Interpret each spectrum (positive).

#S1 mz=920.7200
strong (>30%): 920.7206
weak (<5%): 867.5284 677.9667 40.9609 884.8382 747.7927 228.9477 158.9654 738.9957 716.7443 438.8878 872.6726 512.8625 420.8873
No annotation.

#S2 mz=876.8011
strong (>30%): 577.5164 [C37H69O4+] 603.5316 [C39H71O4+]
medium (5-30%): 876.8003 [precursor] 578.5225 604.5385
weak (<5%): 859.7709 239.2384
Level 3: TG 52:2 | C55H102O6 | [M+NH4]+. Only the total of carbons and double bonds is known.

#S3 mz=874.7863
strong (>30%): 575.5021 [C37H67O4+] 577.5181 [C37H69O4+] 874.7855 [precursor] 601.5206 [C39H69O4+]
medium (5-30%): 603.5331 [C39H71O4+] 576.4993 [C36H66NO4+] 125.0961 [C8H13O+] 263.2356 [C18H31O+] 578.5104 [C36H68NO4+] 534.8674 604.5314 [C38H70NO4+] 231.2142 602.5204 404.9027
Level 3: TG 52:3 | C55H100O6 | [M+NH4]+.

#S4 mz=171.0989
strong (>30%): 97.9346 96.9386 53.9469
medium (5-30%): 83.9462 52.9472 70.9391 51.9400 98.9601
Unassigned.

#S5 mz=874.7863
strong (>30%): 575.5018 [C37H67O4+] 874.7797 [precursor] 603.5304 [C39H71O4+]
medium (5-30%): 576.5025 604.5394 [C39H72O4+•] 601.5097 577.5105 671.7855 341.3009
weak (<5%): 545.4899 [C36H65O3+] 328.1785 135.1179 857.7731 674.6498
triacylglycerol; TG 52:3; C55H100O6; [M+NH4]+. Sum composition; the individual chains are not resolved.

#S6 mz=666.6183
strong (>30%): 369.3512 [C27H45+]
medium (5-30%): 370.3540 135.1157 [C10H15+] 161.1306
weak (<5%): 57.0720 193.1924 109.0989 83.0848 105.0687 148.1183 125.1318 111.1166 301.7210
Level 3: CE 18:2 | C45H76O2 | [M+NH4]+.

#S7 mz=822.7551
strong (>30%): 549.4858 [C35H65O4+] 523.4698 [C33H63O4+] 577.5170 [C37H69O4+]
medium (5-30%): 822.7545 [precursor] 551.4985 578.5236 523.5262 482.8554 524.4711 550.4865 265.2487 64.9761 790.0972 552.5051
[M+NH4]+ of TG 48:1, C51H96O6 (rule-based lipid annotation). Only the total of carbons and double bonds is known.

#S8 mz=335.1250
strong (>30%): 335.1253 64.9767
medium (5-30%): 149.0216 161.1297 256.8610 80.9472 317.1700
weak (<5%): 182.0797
Unknown.

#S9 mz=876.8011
strong (>30%): 577.5178 [C37H69O4+] 603.5306 [C39H71O4+] 876.7974 [precursor]
medium (5-30%): 578.5167 604.5303 [C38H70NO4+]
weak (<5%): 109.0999 749.4999 313.2664
Lipid: TG 52:2 (C55H102O6, [M+NH4]+). Sum composition; the individual chains are not resolved.

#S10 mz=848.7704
strong (>30%): 549.4858 [C35H65O4+] 575.5021 [C37H67O4+] 577.5157 [C37H69O4+] 848.7713 [precursor]
medium (5-30%): 603.5321 [C39H71O4+] 550.4929 186.2206 [C12H28N+] 576.5038 831.7475
weak (<5%): 604.5336 578.5213 226.9534 265.2471 69.0689
[M+NH4]+ of TG 50:2, C53H98O6 (rule-based lipid annotation).

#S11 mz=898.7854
strong (>30%): 898.7811 [precursor] 599.5039 [C39H67O4+] 601.5186 [C39H69O4+] 881.7531 [C57H101O6+ loss of NH3]
medium (5-30%): 81.0696 [C6H9+] 602.5191 226.9500 600.5134 447.3282 43.0553 882.7466 263.2336 863.7311 227.9523
Level 3: TG 54:5 | C57H100O6 | [M+NH4]+. Sum composition; the individual chains are not resolved.

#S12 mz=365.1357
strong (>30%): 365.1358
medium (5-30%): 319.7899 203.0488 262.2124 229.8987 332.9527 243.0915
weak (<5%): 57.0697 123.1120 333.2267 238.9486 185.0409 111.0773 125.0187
Unknown.

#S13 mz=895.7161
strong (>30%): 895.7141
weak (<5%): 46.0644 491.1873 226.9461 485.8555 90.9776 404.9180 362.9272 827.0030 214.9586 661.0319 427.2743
Not annotated.

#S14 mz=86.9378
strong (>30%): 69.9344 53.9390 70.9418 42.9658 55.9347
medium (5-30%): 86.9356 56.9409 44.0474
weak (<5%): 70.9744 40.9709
Not annotated.

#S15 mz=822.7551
strong (>30%): 549.4860 [C35H65O4+] 523.4708 [C33H63O4+] 577.5150 [C37H69O4+] 822.7484 [precursor]
medium (5-30%): 550.4860 551.4995 [C35H67O4+] 524.4721 578.5176 553.3497 85.0987 239.2363 [C16H31O+] 618.9327 95.0853 [C7H11+] 74.0961 [C4H12N+]
[M+NH4]+ of TG 48:1, C51H96O6 (rule-based lipid annotation).

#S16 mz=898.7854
strong (>30%): 601.5164 [C39H69O4+] 898.7797 [precursor] 599.5034 [C39H67O4+] 881.7519
medium (5-30%): 602.5203 600.5056 882.7617 [C57H102O6+•] 263.2360 [C18H31O+] 109.1038 226.9450 687.5472 863.7384
weak (<5%): 489.3951 339.2850
Level 3: TG 54:5 | C57H100O6 | [M+NH4]+.

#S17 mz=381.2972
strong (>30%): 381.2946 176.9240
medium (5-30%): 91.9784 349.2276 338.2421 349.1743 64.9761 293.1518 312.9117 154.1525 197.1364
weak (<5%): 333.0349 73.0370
No confident match or formula.

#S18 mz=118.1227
strong (>30%): 59.0735 72.0814 [C4H10N+ loss of C2H6O] 44.0500 [C2H6N+ loss of C4H10O] 58.0658 [C3H8N+ loss of C3H8O] 45.0342 [C2H5O+ loss of C4H11N] 100.1124 [C6H14N+ loss of H2O] 118.1227 [precursor]
medium (5-30%): 72.9372 74.0971 [C4H12N+ loss of C2H4O] 46.0659 [C2H8N+ loss of C4H8O] 71.9286 55.9353
weak (<5%): 42.0340 [C2H4N+ loss of C4H12O] 57.9888
Ion formula C6H16NO+; adduct and structure open. Another ion of the same compound would help confirm this.

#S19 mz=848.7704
strong (>30%): 575.5020 [C37H67O4+] 551.5006 [C35H67O4+]
medium (5-30%): 848.7623 [precursor] 552.5045 576.5128 [C37H68O4+•] 577.5143 109.1011 [C8H13+] 644.8428 550.4845 [C34H64NO4+]
weak (<5%): 549.4809 86.0958 313.2709 603.5311 830.5184
Level 3: TG 50:2 | C53H98O6 | [M+NH4]+.

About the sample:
Sample origin: Homo sapiens
MS platform: 6545 Q-TOF LC/MS
Data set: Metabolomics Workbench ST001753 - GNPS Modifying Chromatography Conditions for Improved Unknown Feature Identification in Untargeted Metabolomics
Keywords: GNPS
